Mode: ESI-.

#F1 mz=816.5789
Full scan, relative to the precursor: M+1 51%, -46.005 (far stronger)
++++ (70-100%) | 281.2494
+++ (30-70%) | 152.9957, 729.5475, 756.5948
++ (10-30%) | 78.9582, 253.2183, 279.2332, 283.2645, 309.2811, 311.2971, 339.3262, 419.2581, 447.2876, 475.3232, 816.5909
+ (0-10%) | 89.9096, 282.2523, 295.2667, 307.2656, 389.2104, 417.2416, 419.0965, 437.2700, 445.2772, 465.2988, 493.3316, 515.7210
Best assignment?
[M-H]- of PS 38:1, C44H84NO10P (rule-based lipid annotation). Eluted at 720 s. Energy setting: 25.
Peaks:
- 152.9957 C3H6O5P-
- 253.2183 C16H29O2-
- 279.2332 C18H31O2-
- 281.2494 C18H33O2-
- 283.2645 C18H35O2-
- 307.2656 C20H35O2-
- 309.2811 C20H37O2-
- 311.2971 C20H39O2-
- 389.2104 C19H34O6P-
- 417.2416 C21H38O6P-
- 419.2581 C21H40O6P-
- 445.2772 C30H37O3-
- 465.2988 C23H46O7P-
- 493.3316 C25H50O7P-
- 729.5475 C41H78O8P- loss of C3H5NO2

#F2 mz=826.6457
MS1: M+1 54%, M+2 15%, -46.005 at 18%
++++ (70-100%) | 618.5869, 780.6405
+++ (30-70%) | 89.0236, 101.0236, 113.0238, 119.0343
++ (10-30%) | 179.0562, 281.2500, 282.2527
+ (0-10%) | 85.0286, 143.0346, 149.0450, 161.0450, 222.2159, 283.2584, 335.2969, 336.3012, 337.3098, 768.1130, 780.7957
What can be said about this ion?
Ion formula C47H88NO10-; adduct and structure open. Estimated probability 0.97. Eluted at 720 s. Energy setting: 25.
Peaks:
- 113.0238 C5H5O3-
- 143.0346 C6H7O4-
- 179.0562 C6H11O6-
- 281.2500 C18H33O2-
- 335.2969 C22H39O2-
- 618.5869 C40H76NO3-
- 780.6405 C46H86NO8- loss of CH2O2

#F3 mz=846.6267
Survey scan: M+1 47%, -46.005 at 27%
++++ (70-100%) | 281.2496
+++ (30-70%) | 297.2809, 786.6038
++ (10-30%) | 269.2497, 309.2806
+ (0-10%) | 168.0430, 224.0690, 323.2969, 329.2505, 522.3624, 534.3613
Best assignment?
[M+HCOO]- of PC 18:1_19:0, C45H88NO8P (rule-based lipid annotation). Eluted at 722 s. Energy setting: 25.
Peaks:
- 269.2497 C17H33O2-
- 281.2496 C18H33O2-
- 297.2809 C19H37O2-
- 309.2806 C20H37O2-
- 786.6038 C44H85NO8P- loss of C2H4O2

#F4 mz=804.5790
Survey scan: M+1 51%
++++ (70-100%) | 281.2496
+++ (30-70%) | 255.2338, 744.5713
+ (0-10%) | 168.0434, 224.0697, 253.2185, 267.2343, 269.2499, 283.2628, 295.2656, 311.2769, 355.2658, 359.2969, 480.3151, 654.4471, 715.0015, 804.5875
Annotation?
[M+HCOO]- of PC 34:1, C42H82NO8P. Estimated probability 0.97. Eluted at 722 s. Energy setting: 25.
Peaks:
- 255.2338 C16H31O2-
- 267.2343 C17H31O2-
- 281.2496 C18H33O2-
- 804.5875 precursor

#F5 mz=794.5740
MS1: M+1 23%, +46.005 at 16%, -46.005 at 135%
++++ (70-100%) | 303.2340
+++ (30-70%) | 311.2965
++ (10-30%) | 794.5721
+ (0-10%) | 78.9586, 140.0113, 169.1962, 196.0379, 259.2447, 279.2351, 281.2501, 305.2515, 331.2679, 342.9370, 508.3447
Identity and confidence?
[M-H]- of PE 20:0_20:4, C45H82NO8P (rule-based lipid annotation). Eluted at 722 s. Energy setting: 25.
Peaks:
- 259.2447 C19H31-
- 303.2340 C20H31O2-
- 311.2965 C20H39O2-
- 794.5721 precursor

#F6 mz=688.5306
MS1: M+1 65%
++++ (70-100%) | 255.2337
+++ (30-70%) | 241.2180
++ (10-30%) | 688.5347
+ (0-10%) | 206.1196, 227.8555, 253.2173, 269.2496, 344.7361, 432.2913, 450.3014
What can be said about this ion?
[M-H]- of PE O-33:1, C38H76NO7P. Estimated probability 0.92. Eluted at 723 s. Energy setting: 25.
Peaks:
- 241.2180 C15H29O2-
- 255.2337 C16H31O2-
- 269.2496 C17H33O2-
- 450.3014 C22H45NO6P-
- 688.5347 precursor

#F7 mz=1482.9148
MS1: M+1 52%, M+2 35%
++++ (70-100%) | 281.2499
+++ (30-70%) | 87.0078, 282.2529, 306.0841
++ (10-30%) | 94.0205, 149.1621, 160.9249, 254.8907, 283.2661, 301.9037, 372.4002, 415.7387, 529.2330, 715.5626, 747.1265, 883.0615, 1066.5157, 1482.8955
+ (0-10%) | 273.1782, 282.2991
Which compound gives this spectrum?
No annotation. Eluted at 724 s. Energy setting: 25.

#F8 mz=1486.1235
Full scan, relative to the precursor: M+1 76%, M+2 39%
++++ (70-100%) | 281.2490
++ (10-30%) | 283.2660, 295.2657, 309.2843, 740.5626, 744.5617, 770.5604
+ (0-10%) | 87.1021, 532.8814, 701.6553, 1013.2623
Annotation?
Not annotated. Eluted at 724 s. Energy setting: 25.

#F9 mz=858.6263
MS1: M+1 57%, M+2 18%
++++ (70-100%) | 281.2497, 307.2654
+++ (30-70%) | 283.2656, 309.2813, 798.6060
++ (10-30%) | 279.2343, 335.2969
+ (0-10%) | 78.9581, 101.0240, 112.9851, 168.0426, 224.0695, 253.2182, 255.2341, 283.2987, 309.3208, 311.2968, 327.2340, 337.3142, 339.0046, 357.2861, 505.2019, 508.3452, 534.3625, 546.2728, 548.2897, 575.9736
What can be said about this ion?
Level 3: PC 38:2 | C46H88NO8P | [M+HCOO]-. Eluted at 724 s. Energy setting: 25.
Peaks:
- 253.2182 C16H29O2-
- 255.2341 C16H31O2-
- 279.2343 C18H31O2-
- 281.2497 C18H33O2-
- 283.2656 C18H35O2-
- 307.2654 C20H35O2-
- 309.2813 C20H37O2-
- 311.2968 C20H39O2-
- 335.2969 C22H39O2-
- 798.6060 C45H85NO8P- loss of C2H4O2

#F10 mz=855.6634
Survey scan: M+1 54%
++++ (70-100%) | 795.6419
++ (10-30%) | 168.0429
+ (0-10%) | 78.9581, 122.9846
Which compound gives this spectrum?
Likely formula C47H91N2O6P ([M+HCOO]-, ion C48H92N2O8P-). Likely class: Sphingolipids. Estimated probability 0.99. Eluted at 724 s. Energy setting: 25.
Peaks:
- 168.0429 C4H11NO4P-
- 795.6419 C46H88N2O6P- loss of C2H4O2

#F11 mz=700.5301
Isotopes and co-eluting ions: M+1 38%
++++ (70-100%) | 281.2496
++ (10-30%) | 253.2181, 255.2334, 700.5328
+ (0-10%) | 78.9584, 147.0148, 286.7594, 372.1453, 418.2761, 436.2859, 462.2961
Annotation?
Likely formula C39H76NO7P ([M-H]-, ion C39H75NO7P-). Likely class: Glycerophospholipids. Estimated probability 0.99. Eluted at 725 s. Energy setting: 25.
Peaks:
- 253.2181 C16H29O2-
- 255.2334 C16H31O2-
- 281.2496 C18H33O2-
- 436.2859 C21H43NO6P-
- 700.5328 precursor

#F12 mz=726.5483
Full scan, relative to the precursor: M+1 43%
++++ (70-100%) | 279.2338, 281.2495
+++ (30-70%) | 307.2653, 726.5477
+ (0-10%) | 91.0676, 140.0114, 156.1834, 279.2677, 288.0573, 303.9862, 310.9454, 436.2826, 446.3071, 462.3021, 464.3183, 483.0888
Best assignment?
Likely formula C41H78NO7P ([M-H]-, ion C41H77NO7P-). Likely class: Glycerophospholipids. Estimated probability 0.98. Eluted at 725 s. Energy setting: 25.
Peaks:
- 140.0114 C2H7NO4P-
- 279.2338 C18H31O2-
- 281.2495 C18H33O2-
- 307.2653 C20H35O2-
- 726.5477 precursor

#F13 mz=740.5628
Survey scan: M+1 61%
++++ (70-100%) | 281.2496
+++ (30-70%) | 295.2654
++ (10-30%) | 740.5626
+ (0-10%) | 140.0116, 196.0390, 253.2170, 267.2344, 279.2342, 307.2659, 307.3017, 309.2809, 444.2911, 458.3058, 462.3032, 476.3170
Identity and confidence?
Likely formula C42H80NO7P ([M-H]-, ion C42H79NO7P-). Likely class: Glycerophospholipids. Estimated probability 0.99. Eluted at 725 s. Energy setting: 25.
Peaks:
- 267.2344 C17H31O2-
- 279.2342 C18H31O2-
- 281.2496 C18H33O2-
- 295.2654 C19H35O2-
- 307.2659 C20H35O2-
- 309.2809 C20H37O2-
- 476.3170 C24H47NO6P-
- 740.5626 precursor

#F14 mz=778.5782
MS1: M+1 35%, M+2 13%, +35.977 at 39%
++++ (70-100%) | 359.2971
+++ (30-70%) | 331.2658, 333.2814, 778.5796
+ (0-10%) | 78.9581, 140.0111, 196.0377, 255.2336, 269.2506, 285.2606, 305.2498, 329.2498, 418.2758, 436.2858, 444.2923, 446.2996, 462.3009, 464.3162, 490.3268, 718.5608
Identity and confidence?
Likely formula C45H82NO7P ([M-H]-, ion C45H81NO7P-). Likely class: Glycerophospholipids. Estimated probability 0.95. Eluted at 726 s. Energy setting: 25.
Peaks:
- 255.2336 C16H31O2-
- 305.2498 C20H33O2-
- 329.2498 C22H33O2-
- 331.2658 C22H35O2-
- 333.2814 C22H37O2-
- 359.2971 C24H39O2-
- 436.2858 C21H43NO6P-
- 464.3162 C23H47NO6P-
- 778.5796 precursor

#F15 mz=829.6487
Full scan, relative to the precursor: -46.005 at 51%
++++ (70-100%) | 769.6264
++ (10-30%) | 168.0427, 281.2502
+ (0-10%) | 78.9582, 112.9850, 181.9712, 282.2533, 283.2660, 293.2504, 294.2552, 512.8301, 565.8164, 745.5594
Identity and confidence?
Lipid: SM 40:2;O2 (C45H89N2O6P, [M+HCOO]-). Eluted at 727 s. Energy setting: 25.
Peaks:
- 168.0427 C4H11NO4P-
- 281.2502 C18H33O2-
- 283.2660 C18H35O2-
- 293.2504 C19H33O2-
- 769.6264 C44H86N2O6P- loss of C2H4O2

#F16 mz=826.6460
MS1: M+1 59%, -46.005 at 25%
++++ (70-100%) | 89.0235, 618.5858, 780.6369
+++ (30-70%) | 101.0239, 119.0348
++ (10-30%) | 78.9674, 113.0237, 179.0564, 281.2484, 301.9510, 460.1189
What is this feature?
Ion formula C47H88NO10-; adduct and structure open. Estimated probability 0.97. Eluted at 727 s. Energy setting: 25.
Peaks:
- 101.0239 C4H5O3-
- 119.0348 C4H7O4-
- 179.0564 C6H11O6-
- 618.5858 C40H76NO3-
- 780.6369 C46H86NO8- loss of CH2O2

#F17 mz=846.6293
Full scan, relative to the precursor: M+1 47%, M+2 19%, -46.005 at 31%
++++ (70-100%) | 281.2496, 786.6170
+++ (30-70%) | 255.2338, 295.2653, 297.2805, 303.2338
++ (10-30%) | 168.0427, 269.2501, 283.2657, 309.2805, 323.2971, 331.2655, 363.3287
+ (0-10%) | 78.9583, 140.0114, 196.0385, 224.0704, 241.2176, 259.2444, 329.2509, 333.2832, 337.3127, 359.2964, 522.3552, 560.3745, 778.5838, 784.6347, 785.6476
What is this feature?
Ion formula C46H89NO10P-; adduct and structure open. Likely class: Glycerophospholipids. Estimated probability 0.91. Eluted at 729 s. Energy setting: 25.
Peaks:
- 168.0427 C4H11NO4P-
- 241.2176 C15H29O2-
- 255.2338 C16H31O2-
- 269.2501 C17H33O2-
- 281.2496 C18H33O2-
- 283.2657 C18H35O2-
- 295.2653 C19H35O2-
- 297.2805 C19H37O2-
- 303.2338 C20H31O2-
- 309.2805 C20H37O2-
- 323.2971 C21H39O2-
- 331.2655 C22H35O2-
- 337.3127 C22H41O2-
- 359.2964 C24H39O2-
- 363.3287 C24H43O2-
- 560.3745 C29H55NO7P-

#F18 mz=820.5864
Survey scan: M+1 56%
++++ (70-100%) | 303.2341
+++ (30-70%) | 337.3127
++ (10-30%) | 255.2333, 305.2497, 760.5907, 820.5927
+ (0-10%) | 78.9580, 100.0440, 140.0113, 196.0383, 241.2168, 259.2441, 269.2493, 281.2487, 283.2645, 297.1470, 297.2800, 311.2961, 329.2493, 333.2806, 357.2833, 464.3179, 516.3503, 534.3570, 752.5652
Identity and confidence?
phosphatidylethanolamine; PE 20:4_22:1; C47H84NO8P; [M-H]-. Eluted at 730 s. Energy setting: 25.
Peaks:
- 255.2333 C16H31O2-
- 259.2441 C19H31-
- 269.2493 C17H33O2-
- 283.2645 C18H35O2-
- 297.2800 C19H37O2-
- 303.2341 C20H31O2-
- 305.2497 C20H33O2-
- 329.2493 C22H33O2-
- 337.3127 C22H41O2-
- 534.3570 C27H53NO7P-
- 820.5927 precursor

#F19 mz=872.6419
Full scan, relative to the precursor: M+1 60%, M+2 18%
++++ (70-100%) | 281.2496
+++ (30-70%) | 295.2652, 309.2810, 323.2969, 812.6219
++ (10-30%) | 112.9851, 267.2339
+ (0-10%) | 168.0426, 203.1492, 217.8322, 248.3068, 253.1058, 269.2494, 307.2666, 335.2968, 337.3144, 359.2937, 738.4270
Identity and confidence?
phosphatidylcholine; PC 39:2; C47H90NO8P; [M+HCOO]-. Only the total of carbons and double bonds is known. Eluted at 730 s. Energy setting: 25.
Peaks:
- 267.2339 C17H31O2-
- 269.2494 C17H33O2-
- 281.2496 C18H33O2-
- 295.2652 C19H35O2-
- 309.2810 C20H37O2-
- 323.2969 C21H39O2-
- 335.2968 C22H39O2-
- 812.6219 C46H87NO8P- loss of C2H4O2

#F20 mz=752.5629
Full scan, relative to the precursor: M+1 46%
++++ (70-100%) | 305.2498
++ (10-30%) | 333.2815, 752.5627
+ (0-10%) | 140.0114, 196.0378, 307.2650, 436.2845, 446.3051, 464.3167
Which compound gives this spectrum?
Likely formula C43H80NO7P ([M-H]-, ion C43H79NO7P-). Likely class: Glycerophospholipids. Estimated probability 1.00. Eluted at 731 s. Energy setting: 25.
Peaks:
- 305.2498 C20H33O2-
- 333.2815 C22H37O2-
- 464.3167 C23H47NO6P-
- 752.5627 precursor

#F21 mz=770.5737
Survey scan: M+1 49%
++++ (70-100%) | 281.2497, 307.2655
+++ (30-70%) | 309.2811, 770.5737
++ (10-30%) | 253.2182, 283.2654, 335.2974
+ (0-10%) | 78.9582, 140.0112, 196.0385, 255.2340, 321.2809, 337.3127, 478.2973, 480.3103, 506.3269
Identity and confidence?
[M-H]- of PE 38:2, C43H82NO8P (rule-based lipid annotation). Eluted at 732 s. Energy setting: 25.
Peaks:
- 253.2182 C16H29O2-
- 255.2340 C16H31O2-
- 281.2497 C18H33O2-
- 283.2654 C18H35O2-
- 307.2655 C20H35O2-
- 309.2811 C20H37O2-
- 335.2974 C22H39O2-
- 337.3127 C22H41O2-
- 480.3103 C23H47NO7P-
- 506.3269 C25H49NO7P-
- 770.5737 precursor

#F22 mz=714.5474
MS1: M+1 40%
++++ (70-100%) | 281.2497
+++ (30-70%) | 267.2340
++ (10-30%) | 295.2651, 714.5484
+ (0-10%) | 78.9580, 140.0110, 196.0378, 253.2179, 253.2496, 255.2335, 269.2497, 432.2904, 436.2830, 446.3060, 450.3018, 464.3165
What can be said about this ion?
Likely formula C40H78NO7P ([M-H]-, ion C40H77NO7P-). Likely class: Glycerophospholipids. Estimated probability 0.99. Eluted at 732 s. Energy setting: 25.
Peaks:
- 253.2179 C16H29O2-
- 267.2340 C17H31O2-
- 281.2497 C18H33O2-
- 295.2651 C19H35O2-
- 450.3018 C22H45NO6P-
- 714.5484 precursor

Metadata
Sample origin: Homo sapiens
Acquired on: ABI Sciex 6600 TripleTOF
Strain: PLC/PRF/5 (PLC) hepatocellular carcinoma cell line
Genotype: wild type
Material: Cultured cells
Sample: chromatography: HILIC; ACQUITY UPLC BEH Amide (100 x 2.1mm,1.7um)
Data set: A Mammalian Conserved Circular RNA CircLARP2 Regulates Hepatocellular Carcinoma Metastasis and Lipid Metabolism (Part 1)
